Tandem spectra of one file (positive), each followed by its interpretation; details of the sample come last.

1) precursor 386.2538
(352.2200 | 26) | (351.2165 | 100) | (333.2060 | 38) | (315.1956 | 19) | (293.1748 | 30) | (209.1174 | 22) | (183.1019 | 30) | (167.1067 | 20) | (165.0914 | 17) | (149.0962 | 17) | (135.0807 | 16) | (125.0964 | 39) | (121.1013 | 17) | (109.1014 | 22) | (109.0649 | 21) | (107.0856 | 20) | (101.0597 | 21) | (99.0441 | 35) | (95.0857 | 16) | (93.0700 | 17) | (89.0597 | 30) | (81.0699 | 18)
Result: Ion C20H36NO6+, likely [M+NH4]+ of C20H32O6; structure open. RT = 3.7 min.
Peaks: m/z 81.0699 C6H9+ | m/z 89.0597 C4H9O2+ | m/z 93.0700 C7H9+ | m/z 95.0857 C7H11+ | m/z 99.0441 C5H7O2+ | m/z 101.0597 C5H9O2+ | m/z 107.0856 C8H11+ | m/z 109.0649 C7H9O+ | m/z 109.1014 C8H13+ | m/z 121.1013 C9H13+ | m/z 125.0964 C8H13O+ | m/z 135.0807 C9H11O+ | m/z 149.0962 C10H13O+ | m/z 165.0914 C10H13O2+ | m/z 167.1067 C10H15O2+ | m/z 183.1019 C10H15O3+ | m/z 209.1174 C12H17O3+ loss of C8H19NO3 | m/z 293.1748 C17H25O4+ loss of C3H11NO2 | m/z 315.1956 C20H27O3+ loss of H9NO3 | m/z 333.2060 C20H29O4+ loss of 2 H2O + NH3 | m/z 351.2165 C20H31O5+ loss of H2O + NH3

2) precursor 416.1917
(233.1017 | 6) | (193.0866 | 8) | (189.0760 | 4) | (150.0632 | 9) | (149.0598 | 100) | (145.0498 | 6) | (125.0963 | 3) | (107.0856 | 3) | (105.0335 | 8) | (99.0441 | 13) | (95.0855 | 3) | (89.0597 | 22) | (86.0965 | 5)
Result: Ion C19H30NO9+, likely [M+NH4]+ of C19H26O9; structure open. Likely class: Benzene and substituted derivatives. RT = 3.8 min.
Chance of each structure for C19H26O9 [M+NH4]+: O=C(CCC(=O)OCCOCCOC(=O)c1ccccc1)OCCOCCO (in silico) 21% | other 79%
Peaks: m/z 89.0597 C4H9O2+ | m/z 99.0441 C5H7O2+ | m/z 105.0335 C7H5O+ | m/z 145.0498 C6H9O4+ | m/z 149.0598 C9H9O2+ | m/z 189.0760 C8H13O5+ | m/z 193.0866 C11H13O3+ | m/z 233.1017 C10H17O6+ loss of C9H13NO3

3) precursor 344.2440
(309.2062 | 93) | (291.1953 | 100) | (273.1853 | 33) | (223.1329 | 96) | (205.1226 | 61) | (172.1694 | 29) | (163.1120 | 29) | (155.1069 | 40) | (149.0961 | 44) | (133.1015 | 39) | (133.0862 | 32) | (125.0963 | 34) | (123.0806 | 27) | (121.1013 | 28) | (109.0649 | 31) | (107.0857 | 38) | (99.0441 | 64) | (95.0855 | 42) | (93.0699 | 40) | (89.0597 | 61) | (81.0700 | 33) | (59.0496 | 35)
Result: Composition C18H34NO5+; not identified further. RT = 3.8 min.
Peaks: m/z 59.0496 C3H7O+ | m/z 81.0700 C6H9+ | m/z 93.0699 C7H9+ | m/z 95.0855 C7H11+ | m/z 99.0441 C5H7O2+ | m/z 107.0857 C8H11+ | m/z 109.0649 C7H9O+ | m/z 121.1013 C9H13+ | m/z 123.0806 C8H11O+ | m/z 125.0963 C8H13O+ | m/z 133.1015 C10H13+ | m/z 149.0961 C10H13O+ loss of C8H21NO4 | m/z 155.1069 C9H15O2+ loss of C9H19NO3 | m/z 163.1120 C11H15O+ loss of C7H19NO4 | m/z 172.1694 C10H22NO+ loss of C8H12O4 | m/z 273.1853 C18H25O2+ loss of H9NO3 | m/z 291.1953 C18H27O3+ loss of 2 H2O + NH3 | m/z 309.2062 C18H29O4+ loss of H2O + NH3

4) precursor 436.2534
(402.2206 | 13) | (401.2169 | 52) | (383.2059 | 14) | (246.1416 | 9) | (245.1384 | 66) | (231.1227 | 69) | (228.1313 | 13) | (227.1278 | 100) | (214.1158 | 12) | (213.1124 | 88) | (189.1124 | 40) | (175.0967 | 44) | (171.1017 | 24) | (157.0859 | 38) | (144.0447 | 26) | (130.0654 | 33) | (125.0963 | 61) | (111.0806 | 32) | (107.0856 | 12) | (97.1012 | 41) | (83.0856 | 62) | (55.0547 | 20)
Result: Composition C20H38NO9+; not identified further. Likely class: Glycerolipids. RT = 3.8 min.
Peaks: m/z 55.0547 C4H7+ | m/z 83.0856 C6H11+ | m/z 97.1012 C7H13+ | m/z 107.0856 C8H11+ | m/z 111.0806 C7H11O+ | m/z 125.0963 C8H13O+ | m/z 157.0859 C8H13O3+ | m/z 171.1017 C9H15O3+ | m/z 175.0967 C8H15O4+ | m/z 189.1124 C9H17O4+ | m/z 213.1124 C11H17O4+ | m/z 227.1278 C12H19O4+ | m/z 231.1227 C11H19O5+ | m/z 245.1384 C12H21O5+ loss of C8H17NO4 | m/z 383.2059 C20H31O7+ loss of 2 H2O + NH3 | m/z 401.2169 C20H33O8+ loss of H2O + NH3

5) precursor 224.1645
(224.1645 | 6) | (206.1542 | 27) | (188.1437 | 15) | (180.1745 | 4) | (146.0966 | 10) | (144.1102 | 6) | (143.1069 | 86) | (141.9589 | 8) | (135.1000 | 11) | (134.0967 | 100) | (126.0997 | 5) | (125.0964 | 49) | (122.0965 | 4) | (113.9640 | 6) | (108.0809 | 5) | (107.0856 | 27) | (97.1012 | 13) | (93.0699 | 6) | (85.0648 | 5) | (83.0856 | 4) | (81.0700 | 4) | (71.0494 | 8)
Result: Composition C13H22NO2+; not identified further. RT = 3.8 min.
Peaks: m/z 71.0494 C4H7O+ loss of C9H15NO | m/z 81.0700 C6H9+ loss of C7H13NO2 | m/z 85.0648 C5H9O+ loss of C8H13NO | m/z 93.0699 C7H9+ loss of C6H13NO2 | m/z 97.1012 C7H13+ loss of C6H9NO2 | m/z 107.0856 C8H11+ loss of C5H11NO2 | m/z 108.0809 C7H10N+ loss of C6H12O2 | m/z 125.0964 C8H13O+ loss of C5H9NO | m/z 134.0967 C9H12N+ loss of C4H10O2 | m/z 143.1069 C8H15O2+ loss of C5H7N | m/z 146.0966 C10H12N+ loss of C3H10O2 | m/z 188.1437 C13H18N+ loss of 2 H2O | m/z 206.1542 C13H20NO+ loss of H2O | m/z 224.1645 C13H22NO2+ precursor

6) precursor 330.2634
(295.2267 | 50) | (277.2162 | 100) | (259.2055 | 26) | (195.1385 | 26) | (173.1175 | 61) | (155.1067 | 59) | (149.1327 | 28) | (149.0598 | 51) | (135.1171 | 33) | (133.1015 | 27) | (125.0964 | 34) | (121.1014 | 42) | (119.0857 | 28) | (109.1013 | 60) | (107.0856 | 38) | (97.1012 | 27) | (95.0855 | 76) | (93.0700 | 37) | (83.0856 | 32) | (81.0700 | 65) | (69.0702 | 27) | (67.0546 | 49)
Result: Ion C18H36NO4+, likely [M+NH4]+ of C18H32O4; structure open. RT = 3.8 min.
Peaks: m/z 67.0546 C5H7+ | m/z 69.0702 C5H9+ | m/z 81.0700 C6H9+ | m/z 83.0856 C6H11+ | m/z 93.0700 C7H9+ | m/z 95.0855 C7H11+ | m/z 97.1012 C7H13+ | m/z 107.0856 C8H11+ | m/z 109.1013 C8H13+ | m/z 119.0857 C9H11+ | m/z 121.1014 C9H13+ | m/z 125.0964 C8H13O+ | m/z 133.1015 C10H13+ loss of C8H23NO4 | m/z 135.1171 C10H15+ loss of C8H21NO4 | m/z 149.0598 C9H9O2+ loss of C9H27NO2 | m/z 149.1327 C11H17+ loss of C7H19NO4 | m/z 155.1067 C9H15O2+ loss of C9H21NO2 | m/z 173.1175 C9H17O3+ loss of C9H19NO | m/z 259.2055 C18H27O+ loss of H9NO3 | m/z 277.2162 C18H29O2+ loss of 2 H2O + NH3 | m/z 295.2267 C18H31O3+ loss of H2O + NH3

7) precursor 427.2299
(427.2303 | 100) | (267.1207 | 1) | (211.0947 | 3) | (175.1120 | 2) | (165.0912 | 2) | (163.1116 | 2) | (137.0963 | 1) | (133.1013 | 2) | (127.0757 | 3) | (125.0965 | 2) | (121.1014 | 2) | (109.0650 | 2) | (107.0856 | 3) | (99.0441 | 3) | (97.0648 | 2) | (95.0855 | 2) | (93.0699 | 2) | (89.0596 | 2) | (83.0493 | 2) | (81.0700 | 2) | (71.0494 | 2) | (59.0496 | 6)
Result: Ion C20H36NaO8+, likely [M+Na]+ of C20H36O8; structure open. RT = 3.9 min.
Peaks: m/z 59.0496 C3H7O+ | m/z 71.0494 C4H7O+ | m/z 81.0700 C6H9+ | m/z 83.0493 C5H7O+ | m/z 89.0596 C4H9O2+ | m/z 93.0699 C7H9+ | m/z 95.0855 C7H11+ | m/z 97.0648 C6H9O+ | m/z 99.0441 C5H7O2+ | m/z 107.0856 C8H11+ | m/z 109.0650 C7H9O+ | m/z 121.1014 C9H13+ | m/z 125.0965 C8H13O+ | m/z 127.0757 C7H11O2+ | m/z 133.1013 C10H13+ | m/z 137.0963 C9H13O+ | m/z 163.1116 C11H15O+ | m/z 165.0912 C10H13O2+ | m/z 175.1120 C12H15O+ | m/z 211.0947 C9H16NaO4+ | m/z 267.1207 C12H20NaO5+ loss of C8H16O3 | m/z 427.2303 C20H36NaO8+ precursor

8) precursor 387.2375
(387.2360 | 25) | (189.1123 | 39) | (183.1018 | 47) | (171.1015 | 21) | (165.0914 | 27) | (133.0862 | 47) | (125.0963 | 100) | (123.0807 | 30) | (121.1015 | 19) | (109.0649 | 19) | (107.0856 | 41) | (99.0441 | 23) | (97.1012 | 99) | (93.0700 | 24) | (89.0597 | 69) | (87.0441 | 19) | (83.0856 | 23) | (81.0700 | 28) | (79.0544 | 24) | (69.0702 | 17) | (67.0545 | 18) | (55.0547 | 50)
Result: Composition C20H35O7+; not identified further. This ion alone may not settle the call. RT = 3.9 min.
Peaks: m/z 55.0547 C4H7+ | m/z 67.0545 C5H7+ | m/z 69.0702 C5H9+ | m/z 79.0544 C6H7+ | m/z 81.0700 C6H9+ | m/z 83.0856 C6H11+ | m/z 87.0441 C4H7O2+ | m/z 89.0597 C4H9O2+ | m/z 93.0700 C7H9+ | m/z 97.1012 C7H13+ | m/z 99.0441 C5H7O2+ | m/z 107.0856 C8H11+ | m/z 109.0649 C7H9O+ | m/z 121.1015 C9H13+ | m/z 123.0807 C8H11O+ | m/z 125.0963 C8H13O+ | m/z 133.0862 C6H13O3+ | m/z 165.0914 C10H13O2+ | m/z 171.1015 C9H15O3+ | m/z 183.1018 C10H15O3+ | m/z 189.1123 C9H17O4+ loss of C11H18O3 | m/z 387.2360 C20H35O7+ precursor

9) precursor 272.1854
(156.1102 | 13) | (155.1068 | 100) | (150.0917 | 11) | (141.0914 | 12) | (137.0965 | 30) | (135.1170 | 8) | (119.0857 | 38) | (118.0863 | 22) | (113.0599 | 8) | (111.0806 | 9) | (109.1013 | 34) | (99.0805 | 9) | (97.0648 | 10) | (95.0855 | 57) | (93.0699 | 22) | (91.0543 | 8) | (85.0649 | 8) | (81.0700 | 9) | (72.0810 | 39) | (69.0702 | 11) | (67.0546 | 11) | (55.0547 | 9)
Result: Ion C14H26NO4+, likely [M+H]+ of C14H25NO4; structure open. Likely class: Carboxylic acids and derivatives. RT = 3.9 min.
Peaks: m/z 55.0547 C4H7+ | m/z 67.0546 C5H7+ | m/z 69.0702 C5H9+ | m/z 72.0810 C4H10N+ | m/z 81.0700 C6H9+ loss of C8H17NO4 | m/z 85.0649 C5H9O+ loss of C9H17NO3 | m/z 91.0543 C7H7+ loss of C7H19NO4 | m/z 93.0699 C7H9+ loss of C7H17NO4 | m/z 95.0855 C7H11+ loss of C7H15NO4 | m/z 97.0648 C6H9O+ loss of C8H17NO3 | m/z 99.0805 C6H11O+ loss of C8H15NO3 | m/z 109.1013 C8H13+ loss of C6H13NO4 | m/z 111.0806 C7H11O+ loss of C7H15NO3 | m/z 113.0599 C6H9O2+ loss of C8H17NO2 | m/z 118.0863 C5H12NO2+ loss of C9H14O2 | m/z 119.0857 C9H11+ loss of C5H15NO4 | m/z 135.1170 C10H15+ loss of C4H11NO4 | m/z 137.0965 C9H13O+ loss of C5H13NO3 | m/z 141.0914 C8H13O2+ loss of C6H13NO2 | m/z 155.1068 C9H15O2+ loss of C5H11NO2

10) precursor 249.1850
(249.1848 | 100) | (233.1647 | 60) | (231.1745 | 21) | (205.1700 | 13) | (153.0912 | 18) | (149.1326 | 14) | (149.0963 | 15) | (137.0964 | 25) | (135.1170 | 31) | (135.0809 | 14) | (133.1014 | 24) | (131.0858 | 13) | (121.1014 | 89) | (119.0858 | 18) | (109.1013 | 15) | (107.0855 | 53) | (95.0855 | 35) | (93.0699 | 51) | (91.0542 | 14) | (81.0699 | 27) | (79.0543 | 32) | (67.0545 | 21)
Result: Composition C16H25O2+; not identified further. RT = 3.9 min.
Peaks: m/z 67.0545 C5H7+ loss of C11H18O2 | m/z 79.0543 C6H7+ loss of C10H18O2 | m/z 81.0699 C6H9+ loss of C10H16O2 | m/z 91.0542 C7H7+ loss of C9H18O2 | m/z 93.0699 C7H9+ loss of C9H16O2 | m/z 95.0855 C7H11+ loss of C9H14O2 | m/z 107.0855 C8H11+ loss of C8H14O2 | m/z 109.1013 C8H13+ loss of C8H12O2 | m/z 119.0858 C9H11+ loss of C7H14O2 | m/z 121.1014 C9H13+ loss of C7H12O2 | m/z 131.0858 C10H11+ loss of C6H14O2 | m/z 133.1014 C10H13+ loss of C6H12O2 | m/z 135.0809 C9H11O+ loss of C7H14O | m/z 135.1170 C10H15+ loss of C6H10O2 | m/z 137.0964 C9H13O+ loss of C7H12O | m/z 149.0963 C10H13O+ loss of C6H12O | m/z 149.1326 C11H17+ loss of C5H8O2 | m/z 153.0912 C9H13O2+ loss of C7H12 | m/z 231.1745 C16H23O+ loss of H2O | m/z 249.1848 C16H25O2+ precursor

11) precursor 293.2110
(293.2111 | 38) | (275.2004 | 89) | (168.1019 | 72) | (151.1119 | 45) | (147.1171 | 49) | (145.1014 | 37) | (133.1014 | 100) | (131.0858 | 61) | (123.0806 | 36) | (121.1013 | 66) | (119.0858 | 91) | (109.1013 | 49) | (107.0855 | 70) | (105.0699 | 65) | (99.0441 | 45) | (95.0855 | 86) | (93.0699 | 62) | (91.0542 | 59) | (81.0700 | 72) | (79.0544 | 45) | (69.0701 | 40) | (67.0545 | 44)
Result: Composition C18H29O3+; not identified further. Likely class: Fatty Acyls. RT = 4.0 min.
Peaks: m/z 67.0545 C5H7+ | m/z 69.0701 C5H9+ | m/z 79.0544 C6H7+ | m/z 81.0700 C6H9+ | m/z 91.0542 C7H7+ | m/z 93.0699 C7H9+ | m/z 95.0855 C7H11+ loss of C11H18O3 | m/z 99.0441 C5H7O2+ loss of C13H22O | m/z 105.0699 C8H9+ loss of C10H20O3 | m/z 107.0855 C8H11+ loss of C10H18O3 | m/z 109.1013 C8H13+ loss of C10H16O3 | m/z 119.0858 C9H11+ loss of C9H18O3 | m/z 121.1013 C9H13+ loss of C9H16O3 | m/z 123.0806 C8H11O+ loss of C10H18O2 | m/z 131.0858 C10H11+ loss of C8H18O3 | m/z 133.1014 C10H13+ loss of C8H16O3 | m/z 145.1014 C11H13+ loss of C7H16O3 | m/z 147.1171 C11H15+ loss of C7H14O3 | m/z 151.1119 C10H15O+ loss of C8H14O2 | m/z 275.2004 C18H27O2+ loss of H2O | m/z 293.2111 C18H29O3+ precursor

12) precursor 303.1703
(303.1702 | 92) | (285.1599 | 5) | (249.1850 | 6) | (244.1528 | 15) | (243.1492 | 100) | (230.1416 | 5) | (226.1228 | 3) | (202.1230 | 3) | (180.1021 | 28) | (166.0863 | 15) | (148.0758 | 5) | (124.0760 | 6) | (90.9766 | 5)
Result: Composition C17H23N2O3+; not identified further. Likely class: Tetrapyrroles and derivatives. RT = 4.0 min.
Peaks: m/z 124.0760 C7H10NO+ loss of C10H13NO2 | m/z 148.0758 C9H10NO+ loss of C8H13NO2 | m/z 166.0863 C9H12NO2+ loss of C8H11NO | m/z 180.1021 C10H14NO2+ loss of C7H9NO | m/z 243.1492 C15H19N2O+ loss of C2H4O2 | m/z 285.1599 C17H21N2O2+ loss of H2O | m/z 303.1702 C17H23N2O3+ precursor

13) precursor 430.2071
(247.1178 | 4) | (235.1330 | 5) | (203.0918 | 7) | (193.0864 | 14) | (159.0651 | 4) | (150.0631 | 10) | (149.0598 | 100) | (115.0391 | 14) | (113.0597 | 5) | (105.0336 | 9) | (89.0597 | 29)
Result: Ion C20H32NO9+, likely [M+NH4]+ of C20H28O9; structure open. Likely class: Benzene and substituted derivatives. RT = 4.0 min.
Chance of each structure for C20H28O9 [M+NH4]+: O=C(CCCC(=O)OCCOCCOC(=O)c1ccccc1)OCCOCCO (in silico) 12% | other 88%
Peaks: m/z 89.0597 C4H9O2+ | m/z 105.0336 C7H5O+ | m/z 113.0597 C6H9O2+ | m/z 115.0391 C5H7O3+ | m/z 149.0598 C9H9O2+ | m/z 193.0864 C11H13O3+ | m/z 203.0918 C9H15O5+ | m/z 235.1330 C14H19O3+ loss of C6H13NO6

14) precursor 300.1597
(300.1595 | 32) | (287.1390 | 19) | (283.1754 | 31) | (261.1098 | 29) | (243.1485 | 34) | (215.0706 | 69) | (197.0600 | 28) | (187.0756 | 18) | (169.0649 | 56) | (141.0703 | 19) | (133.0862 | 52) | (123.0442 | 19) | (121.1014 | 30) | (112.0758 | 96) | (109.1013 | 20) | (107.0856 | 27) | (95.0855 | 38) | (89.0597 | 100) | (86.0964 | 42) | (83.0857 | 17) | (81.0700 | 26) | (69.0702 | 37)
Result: Ion C18H22NO3+, likely [M+H]+ of C18H21NO3; structure open. RT = 4.0 min.
Chance of each structure for C18H21NO3 [M+H]+: O=C(C=CC=CC=Cc1ccc(O)c(O)c1)N1CCCCC1 49% | other 51%
Peaks: m/z 69.0702 C5H9+ | m/z 81.0700 C6H9+ | m/z 83.0857 C6H11+ | m/z 86.0964 C5H12N+ | m/z 95.0855 C7H11+ | m/z 107.0856 C8H11+ loss of C10H11NO3 | m/z 109.1013 C8H13+ loss of C10H9NO3 | m/z 112.0758 C6H10NO+ loss of C12H12O2 | m/z 121.1014 C9H13+ loss of C9H9NO3 | m/z 123.0442 C7H7O2+ loss of C11H15NO | m/z 141.0703 C11H9+ loss of C7H13NO3 | m/z 169.0649 C12H9O+ loss of C6H13NO2 | m/z 187.0756 C12H11O2+ loss of C6H11NO | m/z 197.0600 C13H9O2+ loss of C5H13NO | m/z 215.0706 C13H11O3+ loss of C5H11N | m/z 300.1595 C18H22NO3+ precursor

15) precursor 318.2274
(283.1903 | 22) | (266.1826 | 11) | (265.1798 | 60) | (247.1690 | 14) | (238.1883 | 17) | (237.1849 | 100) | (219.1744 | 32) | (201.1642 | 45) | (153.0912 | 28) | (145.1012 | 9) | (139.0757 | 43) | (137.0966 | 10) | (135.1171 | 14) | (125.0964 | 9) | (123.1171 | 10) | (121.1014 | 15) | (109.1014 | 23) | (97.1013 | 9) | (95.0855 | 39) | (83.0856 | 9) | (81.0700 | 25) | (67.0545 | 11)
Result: Composition C16H32NO5+; not identified further. RT = 4.0 min.
Peaks: m/z 67.0545 C5H7+ | m/z 81.0700 C6H9+ | m/z 83.0856 C6H11+ | m/z 95.0855 C7H11+ | m/z 97.1013 C7H13+ | m/z 109.1014 C8H13+ | m/z 121.1014 C9H13+ loss of C7H19NO5 | m/z 123.1171 C9H15+ loss of C7H17NO5 | m/z 125.0964 C8H13O+ loss of C8H19NO4 | m/z 135.1171 C10H15+ loss of C6H17NO5 | m/z 137.0966 C9H13O+ loss of C7H19NO4 | m/z 139.0757 C8H11O2+ loss of C8H21NO3 | m/z 145.1012 C11H13+ loss of C5H19NO5 | m/z 153.0912 C9H13O2+ loss of C7H19NO3 | m/z 201.1642 C15H21+ loss of CH11NO5 | m/z 219.1744 C15H23O+ loss of CH9NO4 | m/z 237.1849 C15H25O2+ loss of CH7NO3 | m/z 247.1690 C16H23O2+ loss of H9NO3 | m/z 265.1798 C16H25O3+ loss of 2 H2O + NH3 | m/z 283.1903 C16H27O4+ loss of H2O + NH3

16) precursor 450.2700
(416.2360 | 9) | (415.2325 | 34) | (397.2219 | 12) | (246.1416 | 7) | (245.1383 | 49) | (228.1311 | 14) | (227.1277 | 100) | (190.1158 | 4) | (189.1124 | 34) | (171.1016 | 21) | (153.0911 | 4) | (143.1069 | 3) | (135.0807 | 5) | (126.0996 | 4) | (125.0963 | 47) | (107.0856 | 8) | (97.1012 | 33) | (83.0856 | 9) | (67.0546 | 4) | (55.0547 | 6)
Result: Ion formula probably C21H40NO9+. RT = 4.0 min.
Peaks: m/z 55.0547 C4H7+ | m/z 67.0546 C5H7+ | m/z 83.0856 C6H11+ | m/z 97.1012 C7H13+ | m/z 107.0856 C8H11+ | m/z 125.0963 C8H13O+ | m/z 135.0807 C9H11O+ | m/z 153.0911 C9H13O2+ | m/z 171.1016 C9H15O3+ | m/z 189.1124 C9H17O4+ | m/z 227.1277 C12H19O4+ | m/z 245.1383 C12H21O5+ | m/z 397.2219 C21H33O7+ loss of 2 H2O + NH3 | m/z 415.2325 C21H35O8+ loss of H2O + NH3

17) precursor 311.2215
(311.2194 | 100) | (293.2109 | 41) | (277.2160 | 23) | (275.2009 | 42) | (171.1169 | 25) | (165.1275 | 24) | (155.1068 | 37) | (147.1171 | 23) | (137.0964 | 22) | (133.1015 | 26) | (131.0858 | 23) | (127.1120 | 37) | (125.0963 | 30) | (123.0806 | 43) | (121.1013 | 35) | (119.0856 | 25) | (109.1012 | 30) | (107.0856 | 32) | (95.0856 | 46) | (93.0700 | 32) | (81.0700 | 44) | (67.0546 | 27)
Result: No confident match or formula. RT = 4.0 min

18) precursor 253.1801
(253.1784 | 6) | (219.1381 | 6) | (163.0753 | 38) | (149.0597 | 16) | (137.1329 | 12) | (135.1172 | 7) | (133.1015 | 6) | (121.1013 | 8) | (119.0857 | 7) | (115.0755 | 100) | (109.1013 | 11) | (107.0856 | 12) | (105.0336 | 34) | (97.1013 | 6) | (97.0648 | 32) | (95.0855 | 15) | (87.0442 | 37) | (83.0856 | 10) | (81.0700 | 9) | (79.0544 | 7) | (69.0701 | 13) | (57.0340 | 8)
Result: Composition C15H25O3+; not identified further. RT = 4.0 min.
Peaks: m/z 57.0340 C3H5O+ loss of C12H20O2 | m/z 69.0701 C5H9+ loss of C10H16O3 | m/z 79.0544 C6H7+ loss of C9H18O3 | m/z 81.0700 C6H9+ loss of C9H16O3 | m/z 83.0856 C6H11+ loss of C9H14O3 | m/z 87.0442 C4H7O2+ loss of C11H18O | m/z 95.0855 C7H11+ loss of C8H14O3 | m/z 97.0648 C6H9O+ loss of C9H16O2 | m/z 97.1013 C7H13+ loss of C8H12O3 | m/z 105.0336 C7H5O+ loss of C8H20O2 | m/z 107.0856 C8H11+ loss of C7H14O3 | m/z 109.1013 C8H13+ loss of C7H12O3 | m/z 115.0755 C6H11O2+ loss of C9H14O | m/z 119.0857 C9H11+ loss of C6H14O3 | m/z 121.1013 C9H13+ loss of C6H12O3 | m/z 133.1015 C10H13+ loss of C5H12O3 | m/z 135.1172 C10H15+ loss of C5H10O3 | m/z 137.1329 C10H17+ loss of C5H8O3 | m/z 219.1381 C14H19O2+ loss of CH6O | m/z 253.1784 C15H25O3+ precursor

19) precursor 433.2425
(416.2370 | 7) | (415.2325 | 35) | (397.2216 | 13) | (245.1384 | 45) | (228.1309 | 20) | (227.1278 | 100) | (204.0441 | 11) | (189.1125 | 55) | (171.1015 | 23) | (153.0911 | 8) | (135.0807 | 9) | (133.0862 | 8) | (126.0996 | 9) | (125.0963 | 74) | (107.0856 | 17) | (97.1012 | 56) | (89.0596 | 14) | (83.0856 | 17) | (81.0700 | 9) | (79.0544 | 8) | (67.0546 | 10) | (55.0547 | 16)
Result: Ion formula probably C21H37O9+. RT = 4.0 min.
Peaks: m/z 55.0547 C4H7+ | m/z 67.0546 C5H7+ | m/z 79.0544 C6H7+ | m/z 81.0700 C6H9+ | m/z 83.0856 C6H11+ | m/z 89.0596 C4H9O2+ | m/z 97.1012 C7H13+ | m/z 107.0856 C8H11+ | m/z 125.0963 C8H13O+ | m/z 133.0862 C6H13O3+ | m/z 135.0807 C9H11O+ | m/z 153.0911 C9H13O2+ | m/z 171.1015 C9H15O3+ | m/z 189.1125 C9H17O4+ | m/z 227.1278 C12H19O4+ | m/z 245.1384 C12H21O5+ loss of C9H16O4 | m/z 397.2216 C21H33O7+ loss of 2 H2O | m/z 415.2325 C21H35O8+ loss of H2O

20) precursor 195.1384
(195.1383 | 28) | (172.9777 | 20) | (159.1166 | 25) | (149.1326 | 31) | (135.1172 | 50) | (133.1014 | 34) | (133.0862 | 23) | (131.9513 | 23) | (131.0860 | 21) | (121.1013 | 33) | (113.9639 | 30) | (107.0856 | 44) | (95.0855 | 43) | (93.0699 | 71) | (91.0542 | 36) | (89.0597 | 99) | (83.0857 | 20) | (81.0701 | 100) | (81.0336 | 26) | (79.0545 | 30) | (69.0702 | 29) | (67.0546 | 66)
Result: Composition C12H19O2+; not identified further. RT = 4.0 min.
Peaks: m/z 67.0546 C5H7+ loss of C7H12O2 | m/z 69.0702 C5H9+ loss of C7H10O2 | m/z 79.0545 C6H7+ loss of C6H12O2 | m/z 81.0336 C5H5O+ loss of C7H14O | m/z 81.0701 C6H9+ loss of C6H10O2 | m/z 83.0857 C6H11+ loss of C6H8O2 | m/z 91.0542 C7H7+ loss of C5H12O2 | m/z 93.0699 C7H9+ loss of C5H10O2 | m/z 95.0855 C7H11+ loss of C5H8O2 | m/z 107.0856 C8H11+ loss of C4H8O2 | m/z 121.1013 C9H13+ loss of C3H6O2 | m/z 131.0860 C10H11+ loss of C2H8O2 | m/z 133.1014 C10H13+ loss of C2H6O2 | m/z 135.1172 C10H15+ loss of C2H4O2 | m/z 149.1326 C11H17+ loss of CH2O2 | m/z 159.1166 C12H15+ loss of 2 H2O | m/z 195.1383 C12H19O2+ precursor

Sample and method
Species: Homo sapiens
Instrument: Q Exactive
Study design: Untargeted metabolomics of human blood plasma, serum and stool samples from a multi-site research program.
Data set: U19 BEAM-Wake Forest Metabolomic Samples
